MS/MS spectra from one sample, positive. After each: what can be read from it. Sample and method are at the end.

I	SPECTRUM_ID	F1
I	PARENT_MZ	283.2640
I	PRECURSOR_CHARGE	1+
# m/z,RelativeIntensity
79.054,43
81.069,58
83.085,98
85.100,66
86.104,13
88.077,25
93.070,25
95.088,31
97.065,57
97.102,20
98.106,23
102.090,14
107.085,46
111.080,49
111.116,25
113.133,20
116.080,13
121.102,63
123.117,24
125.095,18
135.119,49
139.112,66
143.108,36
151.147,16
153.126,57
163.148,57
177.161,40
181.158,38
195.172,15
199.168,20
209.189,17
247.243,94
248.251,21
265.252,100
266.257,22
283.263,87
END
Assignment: The ion is C18H35O2+. May be an in-source fragment. (p = 1.00). tR 6.6 min.
Peak assignments: 283.263: C18H35O2+ precursor | 265.252: C18H33O+ loss of H2O | 247.243: C18H31+ loss of 2 H2O | 209.189: C14H25O+ loss of C4H10O | 199.168: C12H23O2+ loss of C6H12 | 181.158: C12H21O+ | 151.147: C11H19+ | 139.112: C9H15O+ | 125.095: C8H13O+ | 123.117: C9H15+ | 121.102: C9H13+ | 113.133: C8H17+ | 111.116: C8H15+ | 111.080: C7H11O+ | 107.085: C8H11+ | 97.102: C7H13+ | 97.065: C6H9O+ | 93.070: C7H9+ | 85.100: C6H13+ | 83.085: C6H11+ | 81.069: C6H9+ | 79.054: C6H7+

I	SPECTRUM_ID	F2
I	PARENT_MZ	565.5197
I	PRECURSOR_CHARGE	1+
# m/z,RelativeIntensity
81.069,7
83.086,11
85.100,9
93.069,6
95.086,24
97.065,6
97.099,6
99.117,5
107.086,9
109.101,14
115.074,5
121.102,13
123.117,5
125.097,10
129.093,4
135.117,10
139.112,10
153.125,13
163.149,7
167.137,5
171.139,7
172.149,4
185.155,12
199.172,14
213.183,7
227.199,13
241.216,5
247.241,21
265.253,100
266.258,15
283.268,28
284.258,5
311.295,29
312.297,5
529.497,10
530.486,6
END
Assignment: The ion is C36H69O4+. (p = 1.00). tR 6.8 min.
Peak assignments: 529.497: C36H65O2+ loss of 2 H2O | 311.295: C20H39O2+ | 265.253: C18H33O+ | 247.241: C18H31+ | 241.216: C15H29O2+ | 227.199: C14H27O2+ | 171.139: C10H19O2+ | 163.149: C12H19+ | 139.112: C9H15O+ | 135.117: C10H15+ | 123.117: C9H15+ | 121.102: C9H13+ | 109.101: C8H13+ | 107.086: C8H11+ | 99.117: C7H15+ | 97.065: C6H9O+ | 95.086: C7H11+ | 93.069: C7H9+ | 83.086: C6H11+ | 81.069: C6H9+

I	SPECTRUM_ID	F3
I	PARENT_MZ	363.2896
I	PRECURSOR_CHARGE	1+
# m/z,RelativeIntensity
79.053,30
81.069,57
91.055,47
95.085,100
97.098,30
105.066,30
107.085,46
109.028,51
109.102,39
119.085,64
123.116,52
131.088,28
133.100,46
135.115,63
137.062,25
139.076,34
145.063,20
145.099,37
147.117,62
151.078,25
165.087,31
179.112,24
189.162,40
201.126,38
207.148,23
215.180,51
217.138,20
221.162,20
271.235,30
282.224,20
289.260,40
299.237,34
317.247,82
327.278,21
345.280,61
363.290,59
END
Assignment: Tentative composition C23H39O3+. (p = 0.89). tR 7.1 min.
Peak assignments: 363.290: C23H39O3+ precursor | 345.280: C23H37O2+ loss of H2O | 317.247: C21H33O2+ loss of C2H6O | 299.237: C21H31O+ loss of C2H8O2 | 215.180: C16H23+ | 147.117: C11H15+ | 139.076: C8H11O2+ | 133.100: C10H13+ | 123.116: C9H15+ | 119.085: C9H11+ | 109.102: C8H13+ | 109.028: C6H5O2+ | 107.085: C8H11+ | 95.085: C7H11+ | 91.055: C7H7+ | 79.053: C6H7+

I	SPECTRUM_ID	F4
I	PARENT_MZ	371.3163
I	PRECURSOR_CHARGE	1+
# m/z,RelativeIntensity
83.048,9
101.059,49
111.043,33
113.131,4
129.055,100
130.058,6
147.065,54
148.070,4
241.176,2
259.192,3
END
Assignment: [M+H]+ of C22H42O4. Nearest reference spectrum Di(2-ethylhexyl) adipate, CCCCC(CC)COC(=O)CCCCC(=O)OCC(CC)CCCC; the fit is partial, so an isomer is as likely. tR 7.2 min.
Peak assignments: 259.192: C14H27O4+ | 147.065: C6H11O4+ | 129.055: C6H9O3+ | 111.043: C6H7O2+ | 101.059: C5H9O2+ | 83.048: C5H7O+

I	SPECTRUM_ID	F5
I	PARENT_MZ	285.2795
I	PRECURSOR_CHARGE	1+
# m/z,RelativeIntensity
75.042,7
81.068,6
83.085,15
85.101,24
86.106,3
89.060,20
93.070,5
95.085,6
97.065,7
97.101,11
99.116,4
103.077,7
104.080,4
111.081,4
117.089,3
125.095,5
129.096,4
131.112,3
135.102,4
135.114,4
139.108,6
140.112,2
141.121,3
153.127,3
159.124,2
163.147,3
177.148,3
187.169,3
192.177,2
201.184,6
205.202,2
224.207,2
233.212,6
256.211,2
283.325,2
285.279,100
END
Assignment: C18H37O2+; most likely C18H36O2 as [M+H]+. No structure assigned. Class: Fatty Acyls. (p = 1.00). tR 7.2 min.
Candidates for C18H36O2 [M+H]+, with the chance of each: stearic acid, CCCCCCCCCCCCCCCCCC(=O)O: 0.28 | none of these: 0.72
Peak assignments: 285.279: C18H37O2+ precursor | 201.184: C12H25O2+ loss of C6H12 | 187.169: C11H23O2+ loss of C7H14 | 153.127: C10H17O+ | 111.081: C7H11O+ | 97.101: C7H13+ | 97.065: C6H9O+ | 95.085: C7H11+ | 93.070: C7H9+ | 85.101: C6H13+ | 83.085: C6H11+

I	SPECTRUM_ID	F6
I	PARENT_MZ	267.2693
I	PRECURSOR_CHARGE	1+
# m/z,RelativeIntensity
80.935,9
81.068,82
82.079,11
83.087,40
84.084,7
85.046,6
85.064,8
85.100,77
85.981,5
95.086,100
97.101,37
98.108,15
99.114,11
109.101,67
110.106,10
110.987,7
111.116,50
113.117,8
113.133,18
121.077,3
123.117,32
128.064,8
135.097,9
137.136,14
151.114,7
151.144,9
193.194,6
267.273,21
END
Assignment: The ion is C18H35O+. (p = 1.00). tR 7.3 min.
Candidates for C18H36O2 [M+H-H2O]+, with the chance of each: stearic acid, CCCCCCCCCCCCCCCCCC(=O)O: 0.10 | none of these: 0.90
Peak assignments: 193.194: C14H25+ loss of C4H10O | 123.117: C9H15+ | 113.133: C8H17+ | 109.101: C8H13+ | 97.101: C7H13+ | 95.086: C7H11+ | 85.100: C6H13+ | 85.064: C5H9O+ | 83.087: C6H11+

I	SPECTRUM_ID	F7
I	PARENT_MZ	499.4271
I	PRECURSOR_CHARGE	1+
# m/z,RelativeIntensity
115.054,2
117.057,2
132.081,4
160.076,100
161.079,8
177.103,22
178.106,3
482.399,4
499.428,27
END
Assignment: N-behenoyl-5-hydroxytryptamide, C32H54N2O2, [M+H]+, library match (level 2). SMILES CCCCCCCCCCCCCCCCCCCCCC(=O)NCCc1c[nH]c2ccc(O)cc12 Chain, branch and double-bond positions are not determined. tR 7.8 min.
Peak assignments: 499.428: C32H55N2O2+ precursor | 482.399: C32H52NO2+ loss of NH3 | 177.103: C10H13N2O+ | 160.076: C10H10NO+ | 132.081: C9H10N+ | 115.054: C9H7+

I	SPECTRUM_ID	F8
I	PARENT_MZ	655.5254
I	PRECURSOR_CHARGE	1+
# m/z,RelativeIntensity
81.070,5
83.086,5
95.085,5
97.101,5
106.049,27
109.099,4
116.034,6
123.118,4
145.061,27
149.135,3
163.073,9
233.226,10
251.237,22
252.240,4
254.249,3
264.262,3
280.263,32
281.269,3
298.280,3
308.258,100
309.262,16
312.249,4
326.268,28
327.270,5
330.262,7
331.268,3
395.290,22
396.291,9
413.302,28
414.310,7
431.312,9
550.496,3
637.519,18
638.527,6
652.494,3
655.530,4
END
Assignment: C37H71N2O7+; most likely C37H70N2O7 as [M+H]+. No structure assigned. (p = 0.98). tR 8.1 min.
Candidates for C37H70N2O7 [M+H]+, with the chance of each: CC(C)CCCCCCCCCCCC(=O)OC(CCCCCCCCCCCC(C)C)CC(=O)NCC(=O)NC(CO)C(=O)O: 0.49 | NAGlySer 15:0/17:0, CCCCCCCCCCCCCCC(=O)OC(CCCCCCCC)CCCCCCCC(=O)NCC(=O)NC(CO)C(=O)O: 0.05 | none of these: 0.46
Peak assignments: 655.530: C37H71N2O7+ precursor | 637.519: C37H69N2O6+ loss of H2O | 431.312: C22H43N2O6+ | 413.302: C22H41N2O5+ | 395.290: C22H39N2O4+ | 330.262: C18H36NO4+ | 326.268: C19H36NO3+ | 308.258: C19H34NO2+ | 280.263: C18H34NO+ | 251.237: C17H31O+ | 233.226: C17H29+ | 145.061: C5H9N2O3+ | 116.034: C4H6NO3+ | 106.049: C3H8NO3+ | 97.101: C7H13+ | 95.085: C7H11+ | 83.086: C6H11+ | 81.070: C6H9+

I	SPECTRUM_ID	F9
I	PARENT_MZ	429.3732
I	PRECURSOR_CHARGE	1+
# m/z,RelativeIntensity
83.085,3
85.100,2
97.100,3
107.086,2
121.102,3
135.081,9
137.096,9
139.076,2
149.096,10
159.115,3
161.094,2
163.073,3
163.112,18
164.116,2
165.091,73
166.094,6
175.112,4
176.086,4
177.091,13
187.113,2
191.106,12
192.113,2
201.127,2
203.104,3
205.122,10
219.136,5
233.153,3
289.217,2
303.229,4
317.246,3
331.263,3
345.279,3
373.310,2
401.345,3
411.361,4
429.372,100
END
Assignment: The ion is C29H49O2+. (p = 0.99). tR 8.2 min.
Peak assignments: 429.372: C29H49O2+ precursor | 411.361: C29H47O+ loss of H2O | 205.122: C13H17O2+ | 191.106: C12H15O2+ | 177.091: C11H13O2+ | 175.112: C12H15O+ | 165.091: C10H13O2+ | 163.112: C11H15O+ | 149.096: C10H13O+ | 137.096: C9H13O+ | 135.081: C9H11O+

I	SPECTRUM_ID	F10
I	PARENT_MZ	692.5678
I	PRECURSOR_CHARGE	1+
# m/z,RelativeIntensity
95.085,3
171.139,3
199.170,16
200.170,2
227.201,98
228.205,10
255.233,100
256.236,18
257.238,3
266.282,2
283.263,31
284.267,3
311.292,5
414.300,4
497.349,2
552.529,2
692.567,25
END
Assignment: C38H78NO9+; most likely C38H74O9 as [M+NH4]+. No structure assigned. (p = 0.91). tR 8.3 min.
Candidates for C38H74O9 [M+NH4]+, with the chance of each: CCCCCCCCCCCCCC(=O)OCCOCCOCCOCCOCCOCCOC(=O)CCCCCCCCCCC (in silico): 0.22 | none of these: 0.78
Peak assignments: 692.567: C38H78NO9+ precursor | 283.263: C18H35O2+ | 255.233: C16H31O2+ | 227.201: C14H27O2+ | 199.170: C12H23O2+

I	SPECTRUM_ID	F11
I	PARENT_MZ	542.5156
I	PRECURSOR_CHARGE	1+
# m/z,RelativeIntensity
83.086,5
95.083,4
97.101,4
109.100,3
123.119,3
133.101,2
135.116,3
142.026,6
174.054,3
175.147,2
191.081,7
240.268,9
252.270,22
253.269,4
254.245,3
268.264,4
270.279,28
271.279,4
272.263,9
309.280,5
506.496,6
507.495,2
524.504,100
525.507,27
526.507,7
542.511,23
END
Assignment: C33H68NO4+; most likely C33H67NO4 as [M+H]+. No structure assigned. Class: Sphingolipids. (p = 0.98). tR 8.3 min.
Peak assignments: 542.511: C33H68NO4+ precursor | 524.504: C33H66NO3+ loss of H2O | 506.496: C33H64NO2+ loss of 2 H2O | 270.279: C17H36NO+ | 268.264: C17H34NO+ | 252.270: C17H34N+ | 240.268: C16H34N+ | 97.101: C7H13+ | 83.086: C6H11+

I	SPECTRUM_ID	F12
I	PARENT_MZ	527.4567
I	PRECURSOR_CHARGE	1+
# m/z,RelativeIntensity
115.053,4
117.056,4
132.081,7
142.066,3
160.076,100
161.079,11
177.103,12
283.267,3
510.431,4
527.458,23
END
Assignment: C34H58N2O2, seen as [M+H]+. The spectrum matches N-lignoceroyl-5-hydroxytryptamide, CCCCCCCCCCCCCCCCCCCCCCCC(=O)NCCc1c[nH]c2ccc(O)cc12 (MSI level 2). Chain, branch and double-bond positions are not determined. tR 8.4 min.
Peak assignments: 527.458: C34H59N2O2+ precursor | 510.431: C34H56NO2+ loss of NH3 | 177.103: C10H13N2O+ | 160.076: C10H10NO+ | 132.081: C9H10N+ | 115.053: C9H7+

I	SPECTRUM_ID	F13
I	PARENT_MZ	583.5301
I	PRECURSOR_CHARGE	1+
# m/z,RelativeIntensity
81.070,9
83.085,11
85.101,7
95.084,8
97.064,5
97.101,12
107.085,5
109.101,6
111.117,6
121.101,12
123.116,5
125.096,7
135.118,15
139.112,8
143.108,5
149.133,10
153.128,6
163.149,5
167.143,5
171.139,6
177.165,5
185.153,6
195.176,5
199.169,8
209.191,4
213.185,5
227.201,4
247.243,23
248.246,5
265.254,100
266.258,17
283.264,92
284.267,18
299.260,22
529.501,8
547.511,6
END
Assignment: C36H71O5+; most likely C36H70O5 as [M+H]+. No structure assigned. (p = 0.97). tR 8.5 min.
Candidates for C36H70O5 [M+H]+, with the chance of each: 12-(12-hydroxyoctadecanoyloxy)octadecanoic acid, CCCCCCC(O)CCCCCCCCCCC(=O)OC(CCCCCC)CCCCCCCCCCC(=O)O: 0.13 | 12-(7-hydroxyoctadecanoyloxy)octadecanoic acid, CCCCCCCCCCCC(O)CCCCCC(=O)OC(CCCCCC)CCCCCCCCCCC(=O)O: 0.06 | none of these: 0.81
Peak assignments: 547.511: C36H67O3+ loss of 2 H2O | 299.260: C18H35O3+ | 283.264: C18H35O2+ | 265.254: C18H33O+ | 247.243: C18H31+ | 227.201: C14H27O2+ | 213.185: C13H25O2+ | 209.191: C14H25O+ | 199.169: C12H23O2+ | 185.153: C11H21O2+ | 171.139: C10H19O2+ | 167.143: C11H19O+ | 153.128: C10H17O+ | 149.133: C11H17+ | 139.112: C9H15O+ | 135.118: C10H15+ | 125.096: C8H13O+ | 123.116: C9H15+ | 121.101: C9H13+ | 111.117: C8H15+ | 109.101: C8H13+ | 107.085: C8H11+ | 97.101: C7H13+ | 97.064: C6H9O+ | 95.084: C7H11+ | 85.101: C6H13+ | 83.085: C6H11+ | 81.070: C6H9+

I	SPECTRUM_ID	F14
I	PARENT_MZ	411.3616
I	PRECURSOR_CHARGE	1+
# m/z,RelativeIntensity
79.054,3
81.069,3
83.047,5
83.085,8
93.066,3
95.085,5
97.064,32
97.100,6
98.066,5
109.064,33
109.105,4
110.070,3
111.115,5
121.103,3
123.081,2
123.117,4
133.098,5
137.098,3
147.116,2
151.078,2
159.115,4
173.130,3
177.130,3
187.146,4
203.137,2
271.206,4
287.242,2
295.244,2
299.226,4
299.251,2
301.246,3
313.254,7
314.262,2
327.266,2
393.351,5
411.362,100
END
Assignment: C29H47O+; most likely C29H46O as [M+H]+. No structure assigned. (p = 0.95). tR 8.7 min.
Candidates for C29H46O [M+H]+, with the chance of each: Stigmasta-4,22-dien-3-one, CCC(C=CC(C)C1CCC2C3CCC4=CC(=O)CCC4(C)C3CCC12C)C(C)C: 0.21 | C=C(CCC(C)C1CCC2C3CCC4=CC(=O)CCC4(C)C3CCC12C)C(C)CC: 0.03 | none of these: 0.76
Peak assignments: 411.362: C29H47O+ precursor | 393.351: C29H45+ loss of H2O | 327.266: C23H35O+ loss of C6H12 | 313.254: C22H33O+ loss of C7H14 | 295.244: C22H31+ | 271.206: C19H27O+ | 147.116: C11H15+ | 123.117: C9H15+ | 123.081: C8H11O+ | 109.064: C7H9O+ | 97.100: C7H13+ | 97.064: C6H9O+ | 95.085: C7H11+ | 83.085: C6H11+ | 79.054: C6H7+

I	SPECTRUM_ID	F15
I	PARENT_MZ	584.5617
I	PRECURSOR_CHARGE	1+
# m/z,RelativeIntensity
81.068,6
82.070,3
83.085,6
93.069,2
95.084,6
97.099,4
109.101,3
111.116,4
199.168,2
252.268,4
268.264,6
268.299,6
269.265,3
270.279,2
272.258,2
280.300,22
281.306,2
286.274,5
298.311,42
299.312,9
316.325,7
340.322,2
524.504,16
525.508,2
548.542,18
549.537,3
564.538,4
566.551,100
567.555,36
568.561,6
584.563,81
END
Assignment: C36H74NO4+; most likely C36H73NO4 as [M+H]+. No structure assigned. (p = 0.98). tR 8.8 min.
Peak assignments: 584.563: C36H74NO4+ precursor | 566.551: C36H72NO3+ loss of H2O | 548.542: C36H70NO2+ loss of 2 H2O | 524.504: C33H66NO3+ loss of C3H8O | 298.311: C19H40NO+ | 286.274: C17H36NO2+ | 280.300: C19H38N+ | 268.299: C18H38N+ | 268.264: C17H34NO+ | 83.085: C6H11+

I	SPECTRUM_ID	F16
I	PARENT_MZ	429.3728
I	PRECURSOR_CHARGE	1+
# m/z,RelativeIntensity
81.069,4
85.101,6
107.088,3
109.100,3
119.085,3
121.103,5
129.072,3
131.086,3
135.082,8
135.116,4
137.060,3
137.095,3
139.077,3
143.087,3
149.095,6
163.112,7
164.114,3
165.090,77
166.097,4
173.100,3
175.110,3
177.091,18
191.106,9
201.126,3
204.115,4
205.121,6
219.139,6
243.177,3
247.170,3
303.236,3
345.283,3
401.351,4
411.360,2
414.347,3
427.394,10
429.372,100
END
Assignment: The ion is C29H49O2+. Class: Prenol lipids. (p = 0.93). tR 8.8 min.
Peak assignments: 429.372: C29H49O2+ precursor | 247.170: C16H23O2+ | 219.139: C14H19O2+ | 205.121: C13H17O2+ | 201.126: C14H17O+ | 191.106: C12H15O2+ | 177.091: C11H13O2+ | 165.090: C10H13O2+ | 163.112: C11H15O+ | 135.116: C10H15+ | 131.086: C10H11+ | 119.085: C9H11+ | 85.101: C6H13+

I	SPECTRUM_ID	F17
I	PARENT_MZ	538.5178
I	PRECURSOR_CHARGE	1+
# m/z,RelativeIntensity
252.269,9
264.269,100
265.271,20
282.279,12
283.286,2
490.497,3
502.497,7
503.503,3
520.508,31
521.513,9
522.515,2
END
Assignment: Lipid: Cer 18:1;O2/16:0 (C34H67NO3, [M+H]+). Double-bond positions are not determined. tR 8.8 min.
Peak assignments: 520.508: C34H66NO2+ loss of H2O | 502.497: C34H64NO+ loss of 2 H2O | 282.279: C18H36NO+ | 264.269: C18H34N+ | 252.269: C17H34N+

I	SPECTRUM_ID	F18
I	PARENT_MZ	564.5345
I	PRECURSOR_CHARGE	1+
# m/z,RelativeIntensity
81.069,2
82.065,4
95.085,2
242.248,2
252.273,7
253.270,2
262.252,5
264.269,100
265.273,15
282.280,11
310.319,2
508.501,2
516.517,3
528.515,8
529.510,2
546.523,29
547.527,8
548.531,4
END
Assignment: Level 3: Cer 18:1;O2/18:1 | C36H69NO3 | [M+H]+. Double-bond positions are not determined. tR 9.0 min.
Peak assignments: 546.523: C36H68NO2+ loss of H2O | 528.515: C36H66NO+ loss of 2 H2O | 282.280: C18H36NO+ | 264.269: C18H34N+ | 262.252: C18H32N+

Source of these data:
Source: Homo sapiens
Acquired on: maXis
Method: maXis QTOF LC-MS
Title: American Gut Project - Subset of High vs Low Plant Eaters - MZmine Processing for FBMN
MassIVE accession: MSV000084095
